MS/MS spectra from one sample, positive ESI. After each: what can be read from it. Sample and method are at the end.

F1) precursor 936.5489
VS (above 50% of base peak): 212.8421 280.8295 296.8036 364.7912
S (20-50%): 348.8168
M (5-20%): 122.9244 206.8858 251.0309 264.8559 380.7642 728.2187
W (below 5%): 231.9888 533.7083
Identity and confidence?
Unassigned. Elutes at 95 s.

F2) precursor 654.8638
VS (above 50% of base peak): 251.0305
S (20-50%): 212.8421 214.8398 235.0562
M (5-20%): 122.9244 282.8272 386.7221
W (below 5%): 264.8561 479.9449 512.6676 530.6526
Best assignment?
Unknown. Elutes at 95 s.

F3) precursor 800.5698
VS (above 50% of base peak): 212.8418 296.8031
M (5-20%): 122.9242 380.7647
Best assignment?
Unassigned. Elutes at 96 s.

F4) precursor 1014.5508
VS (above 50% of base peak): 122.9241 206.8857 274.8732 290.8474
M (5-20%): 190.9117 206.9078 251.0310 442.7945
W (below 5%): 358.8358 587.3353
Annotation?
No confident match or formula. Elutes at 97 s.

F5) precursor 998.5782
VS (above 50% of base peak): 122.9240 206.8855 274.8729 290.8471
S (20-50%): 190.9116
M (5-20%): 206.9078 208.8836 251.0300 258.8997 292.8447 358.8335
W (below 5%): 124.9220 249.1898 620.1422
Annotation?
Unknown. Elutes at 97 s.

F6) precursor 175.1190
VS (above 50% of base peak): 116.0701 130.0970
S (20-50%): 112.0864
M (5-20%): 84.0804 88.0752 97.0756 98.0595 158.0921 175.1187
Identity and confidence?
[M+H]+ of C6H14N4O2: Arginine, NC(N)=NCCCC(N)C(=O)O. Confidence 0.91. Elutes at 98 s.
Structure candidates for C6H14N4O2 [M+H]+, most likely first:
- Arginine, NC(N)=NCCCC(N)C(=O)O (0.91)
- none of these (0.09)

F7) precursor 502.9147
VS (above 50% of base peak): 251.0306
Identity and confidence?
No annotation. Elutes at 98 s.

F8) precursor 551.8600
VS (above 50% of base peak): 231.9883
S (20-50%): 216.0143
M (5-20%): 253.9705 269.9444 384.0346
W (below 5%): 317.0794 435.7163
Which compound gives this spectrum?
Not annotated. Elutes at 98 s.

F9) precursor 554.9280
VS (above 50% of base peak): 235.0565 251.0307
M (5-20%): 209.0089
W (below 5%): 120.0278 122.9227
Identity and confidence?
Unknown. Elutes at 98 s.

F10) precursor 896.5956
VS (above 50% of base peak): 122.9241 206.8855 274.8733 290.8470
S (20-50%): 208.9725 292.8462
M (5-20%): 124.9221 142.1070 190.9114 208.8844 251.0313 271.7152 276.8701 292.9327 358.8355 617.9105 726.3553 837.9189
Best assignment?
Not annotated. Elutes at 98 s.

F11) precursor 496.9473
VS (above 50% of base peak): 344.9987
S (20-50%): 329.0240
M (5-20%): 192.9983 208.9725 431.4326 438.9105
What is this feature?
No annotation. Elutes at 100 s.

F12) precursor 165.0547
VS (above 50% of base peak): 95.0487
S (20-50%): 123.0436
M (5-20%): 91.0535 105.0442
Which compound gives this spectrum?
Composition C9H9O3+; not identified further. Possibly formed in the source. Confidence 1.00. Elutes at 105 s.

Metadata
Sample origin: Sorghum bicolor
Instrument: Orbitrap Fusion
Strain: accession PI56
Material: root
Method: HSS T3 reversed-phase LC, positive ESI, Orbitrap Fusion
Dataset: Sorghum Root Metabolomics
Accession: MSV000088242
